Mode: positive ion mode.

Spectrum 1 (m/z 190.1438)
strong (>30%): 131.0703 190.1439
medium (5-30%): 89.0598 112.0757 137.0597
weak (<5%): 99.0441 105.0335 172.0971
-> Composition C9H20NO3+; not identified further. Confidence 1.00. Elutes at 60 s.
Peak assignments: m/z 190.1439 precursor | m/z 131.0703 C6H11O3+ (loss of C3H9N) | m/z 112.0757 C6H10NO+ (loss of C3H10O2) | m/z 99.0441 C5H7O2+ (loss of C4H13NO) | m/z 89.0598 C4H9O2+

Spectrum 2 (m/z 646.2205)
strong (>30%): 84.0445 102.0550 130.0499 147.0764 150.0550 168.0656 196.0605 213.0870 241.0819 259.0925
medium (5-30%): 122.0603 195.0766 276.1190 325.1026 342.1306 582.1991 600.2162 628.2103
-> Likely formula C25H35N5O15 ([M+H]+, ion C25H36N5O15+). Class: Carboxylic acids and derivatives. Confidence 0.95. Elutes at 61 s.
Peak assignments: m/z 628.2103 C25H34N5O14+ (loss of H2O) | m/z 600.2162 C24H34N5O13+ (loss of CH2O2) | m/z 342.1306 C14H20N3O7+ | m/z 325.1026 C14H17N2O7+ | m/z 276.1190 C10H18N3O6+ | m/z 259.0925 C10H15N2O6+ | m/z 241.0819 C10H13N2O5+ | m/z 213.0870 C9H13N2O4+ | m/z 196.0605 C9H10NO4+ | m/z 195.0766 C9H11N2O3+ | m/z 168.0656 C8H10NO3+ | m/z 150.0550 C8H8NO2+ | m/z 147.0764 C5H11N2O3+ | m/z 130.0499 C5H8NO3+ | m/z 122.0603 C7H8NO+ | m/z 102.0550 C4H8NO2+ | m/z 84.0445 C4H6NO+

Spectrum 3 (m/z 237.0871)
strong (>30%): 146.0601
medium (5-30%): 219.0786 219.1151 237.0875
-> Likely formula C11H12N2O4 ([M+H]+, ion C11H13N2O4+). Confidence 0.82. Elutes at 64 s.
Peak assignments: m/z 237.0875 precursor | m/z 146.0601 C9H8NO+ (loss of C2H5NO3)

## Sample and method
Source given for the study: environmental samples
MS platform: Q Exactive
Preparation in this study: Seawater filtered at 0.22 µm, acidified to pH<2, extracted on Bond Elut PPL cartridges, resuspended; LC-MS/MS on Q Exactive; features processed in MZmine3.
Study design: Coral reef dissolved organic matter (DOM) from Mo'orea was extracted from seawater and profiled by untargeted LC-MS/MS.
Material: seawater DOM (PPL extract)
Setting: coral reef, Mo'orea
Method: Q Exactive LC-MS/MS, PPL extract
Data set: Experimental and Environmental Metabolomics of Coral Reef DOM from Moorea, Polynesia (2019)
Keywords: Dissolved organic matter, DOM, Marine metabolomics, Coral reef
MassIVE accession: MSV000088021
